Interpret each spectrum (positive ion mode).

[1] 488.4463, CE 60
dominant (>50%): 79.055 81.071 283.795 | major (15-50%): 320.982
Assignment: Composition C32H58NO2+; not identified further. (p = 0.92). Retention 779 s.
Peaks: 79.055 C6H7+; 81.071 C6H9+

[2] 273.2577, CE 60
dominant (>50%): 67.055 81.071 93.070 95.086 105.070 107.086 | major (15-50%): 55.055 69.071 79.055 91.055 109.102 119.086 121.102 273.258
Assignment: Composition C20H33+; not identified further. (p = 1.00). Retention 651 s.
Peaks: 55.055 C4H7+; 67.055 C5H7+; 69.071 C5H9+; 79.055 C6H7+; 81.071 C6H9+; 91.055 C7H7+; 93.070 C7H9+; 95.086 C7H11+; 105.070 C8H9+; 107.086 C8H11+; 109.102 C8H13+; 119.086 C9H11+; 121.102 C9H13+; 273.258 C20H33+ precursor

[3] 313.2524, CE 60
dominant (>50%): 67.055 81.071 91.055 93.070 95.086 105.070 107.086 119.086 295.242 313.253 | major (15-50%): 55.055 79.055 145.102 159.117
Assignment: Composition C22H33O+; not identified further. (p = 0.98). Retention 674 s.
Peaks: 55.055 C4H7+; 67.055 C5H7+; 79.055 C6H7+; 81.071 C6H9+; 91.055 C7H7+; 93.070 C7H9+; 95.086 C7H11+; 105.070 C8H9+; 107.086 C8H11+; 119.086 C9H11+; 145.102 C11H13+; 159.117 C12H15+; 313.253 C22H33O+ precursor

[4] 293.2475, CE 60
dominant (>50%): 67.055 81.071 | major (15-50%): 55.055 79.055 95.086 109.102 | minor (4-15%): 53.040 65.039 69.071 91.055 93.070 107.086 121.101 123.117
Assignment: Composition C19H33O2+; not identified further. Likely class: Fatty Acyls. (p = 1.00). Retention 689 s.
Peaks: 53.040 C4H5+; 55.055 C4H7+; 65.039 C5H5+; 67.055 C5H7+; 69.071 C5H9+; 79.055 C6H7+; 81.071 C6H9+; 91.055 C7H7+; 93.070 C7H9+; 95.086 C7H11+; 107.086 C8H11+; 109.102 C8H13+; 121.101 C9H13+; 123.117 C9H15+

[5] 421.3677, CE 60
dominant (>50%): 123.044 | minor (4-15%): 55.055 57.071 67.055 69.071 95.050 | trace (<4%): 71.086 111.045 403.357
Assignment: Ion C27H49O3+, likely [M+H]+ of C27H48O3; structure open. (p = 0.98). Retention 674 s.
Peaks: 55.055 C4H7+; 57.071 C4H9+; 67.055 C5H7+; 69.071 C5H9+; 95.050 C6H7O+; 123.044 C7H7O2+
Candidates for C27H48O3 [M+H]+, with the chance of each: 0.14 5-(2-hydroxyhenicosyl)benzene-1,3-diol, CCCCCCCCCCCCCCCCCCCC(O)Cc1cc(O)cc(O)c1 (in silico); 0.04 (2,4-didecoxyphenyl)methanol, CCCCCCCCCCOc1ccc(CO)c(OCCCCCCCCCC)c1; 0.03 CCCCCCC(O)CCCCCCCCCCCCCCc1cc(O)cc(O)c1 (in silico); 0.79 other

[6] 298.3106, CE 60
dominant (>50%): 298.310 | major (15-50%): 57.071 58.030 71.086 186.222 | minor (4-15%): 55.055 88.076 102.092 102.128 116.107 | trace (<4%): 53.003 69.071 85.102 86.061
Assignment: Ion C19H40NO+, likely [M+H]+ of C19H39NO; structure open. Likely class: Fatty Acyls. (p = 0.98). Retention 715 s.
Peaks: 55.055 C4H7+; 57.071 C4H9+; 58.030 C2H4NO+; 71.086 C5H11+; 85.102 C6H13+; 88.076 C4H10NO+; 102.092 C5H12NO+; 102.128 C6H16N+; 116.107 C6H14NO+; 186.222 C12H28N+; 298.310 C19H40NO+ precursor
Candidates for C19H39NO [M+H]+, with the chance of each: 0.14 N-methyloctadecanamide, CCCCCCCCCCCCCCCCCC(=O)NC; 0.86 other

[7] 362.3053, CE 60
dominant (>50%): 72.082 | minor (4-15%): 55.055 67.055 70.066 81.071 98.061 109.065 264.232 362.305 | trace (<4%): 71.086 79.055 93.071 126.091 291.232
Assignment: Composition C23H40NO2+; not identified further. Likely class: Pyrrolidines. (p = 0.98). Retention 668 s.
Peaks: 55.055 C4H7+; 67.055 C5H7+; 70.066 C4H8N+; 72.082 C4H10N+; 81.071 C6H9+; 98.061 C5H8NO+; 109.065 C7H9O+; 362.305 C23H40NO2+ precursor

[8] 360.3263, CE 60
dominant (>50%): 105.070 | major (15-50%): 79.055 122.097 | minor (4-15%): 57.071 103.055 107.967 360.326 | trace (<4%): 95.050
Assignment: Ion C24H42NO+, likely [M+H]+ of C24H41NO; structure open. Likely class: Fatty Acyls. (p = 0.95). Retention 719 s.
Peaks: 57.071 C4H9+; 79.055 C6H7+; 103.055 C8H7+; 105.070 C8H9+; 122.097 C8H12N+; 360.326 C24H42NO+ precursor
Candidates for C24H41NO [M+H]+, with the chance of each: 0.30 C16 0 N-Acyl 2-phenylethylamine, CCCCCCCCCCCCCCCC(=O)NCCc1ccccc1; 0.70 other

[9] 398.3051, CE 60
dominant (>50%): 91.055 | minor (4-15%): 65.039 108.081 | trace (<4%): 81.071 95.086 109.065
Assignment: Composition C26H40NO2+; not identified further. Likely class: Fatty Acyls. (p = 1.00). Retention 647 s.
Peaks: 65.039 C5H5+; 91.055 C7H7+; 108.081 C7H10N+

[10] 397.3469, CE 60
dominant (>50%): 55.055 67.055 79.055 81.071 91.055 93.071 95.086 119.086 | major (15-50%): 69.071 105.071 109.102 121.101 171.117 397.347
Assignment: Composition C28H45O+; not identified further. (p = 1.00). Retention 751 s.
Peaks: 55.055 C4H7+; 67.055 C5H7+; 69.071 C5H9+; 79.055 C6H7+; 81.071 C6H9+; 91.055 C7H7+; 93.071 C7H9+; 95.086 C7H11+; 105.071 C8H9+; 109.102 C8H13+; 119.086 C9H11+; 121.101 C9H13+; 171.117 C13H15+; 397.347 C28H45O+ precursor
Candidates for C28H44O [M+H]+, with the chance of each: 0.19 Vitamin D2, C=C1CCC(O)CC1=CC=C1CCCC2(C)C1CCC2C(C)C=CC(C)C(C)C; 0.04 C=C1C(=O)CCCCC1=CC=C1CCCC2(C)C1CCC2C(C)CCCC(C)C; 0.77 other

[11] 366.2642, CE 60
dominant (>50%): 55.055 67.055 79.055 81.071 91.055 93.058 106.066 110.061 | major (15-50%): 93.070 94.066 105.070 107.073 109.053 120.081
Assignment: Composition C21H36NO4+; not identified further. (p = 0.98). Retention 734 s.
Peaks: 55.055 C4H7+; 67.055 C5H7+; 79.055 C6H7+; 81.071 C6H9+; 91.055 C7H7+; 93.058 C6H7N+•; 93.070 C7H9+; 94.066 C6H8N+; 105.070 C8H9+; 106.066 C7H8N+; 107.073 C7H9N+•; 109.053 C6H7NO+•; 110.061 C6H8NO+; 120.081 C8H10N+

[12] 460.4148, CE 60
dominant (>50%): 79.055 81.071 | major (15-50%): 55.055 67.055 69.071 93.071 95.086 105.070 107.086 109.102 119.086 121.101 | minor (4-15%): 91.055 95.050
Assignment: Ion C30H54NO2+, likely [M+NH4]+ of C30H50O2; structure open. (p = 0.82). Retention 777 s.
Peaks: 55.055 C4H7+; 67.055 C5H7+; 69.071 C5H9+; 79.055 C6H7+; 81.071 C6H9+; 91.055 C7H7+; 93.071 C7H9+; 95.050 C6H7O+; 95.086 C7H11+; 105.070 C8H9+; 107.086 C8H11+; 109.102 C8H13+; 119.086 C9H11+; 121.101 C9H13+

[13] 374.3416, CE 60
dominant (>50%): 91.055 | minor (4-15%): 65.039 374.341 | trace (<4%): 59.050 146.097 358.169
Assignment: Composition C25H44NO+; not identified further. Likely class: Fatty Acyls. (p = 0.99). Retention 773 s.
Peaks: 65.039 C5H5+; 91.055 C7H7+; 374.341 C25H44NO+ precursor

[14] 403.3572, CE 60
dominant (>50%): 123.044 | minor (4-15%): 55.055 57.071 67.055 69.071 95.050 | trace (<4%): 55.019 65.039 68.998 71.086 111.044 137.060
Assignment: Composition C27H47O2+; not identified further. (p = 1.00). Retention 672 s.
Peaks: 55.055 C4H7+; 57.071 C4H9+; 67.055 C5H7+; 69.071 C5H9+; 95.050 C6H7O+; 123.044 C7H7O2+
Candidates for C27H46O2 [M+H]+, with the chance of each: 0.14 2-henicos-1-enylbenzene-1,3-diol, CCCCCCCCCCCCCCCCCCCC=Cc1c(O)cccc1O; 0.05 CCCCCCCCCCCCCCCCCCCCCC1=CC(=O)C=CC1=O (in silico); 0.81 other

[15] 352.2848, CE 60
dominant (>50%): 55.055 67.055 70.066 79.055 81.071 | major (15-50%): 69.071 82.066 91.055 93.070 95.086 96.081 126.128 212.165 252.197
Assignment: Composition C21H38NO3+; not identified further. (p = 1.00). Retention 732 s.
Peaks: 55.055 C4H7+; 67.055 C5H7+; 69.071 C5H9+; 70.066 C4H8N+; 79.055 C6H7+; 81.071 C6H9+; 82.066 C5H8N+; 91.055 C7H7+; 93.070 C7H9+; 95.086 C7H11+; 96.081 C6H10N+; 126.128 C8H16N+; 212.165 C12H22NO2+; 252.197 C15H26NO2+

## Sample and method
Acquired on: Thermo Q Exactive Orbitrap
This injection: run type: pooled QC; material: Feces; duration: 2 weeks; chromatography: Reversed phase; ACQUITY UPLC HSS T3 (100 x 2.1mm, 1.8um)
Dataset: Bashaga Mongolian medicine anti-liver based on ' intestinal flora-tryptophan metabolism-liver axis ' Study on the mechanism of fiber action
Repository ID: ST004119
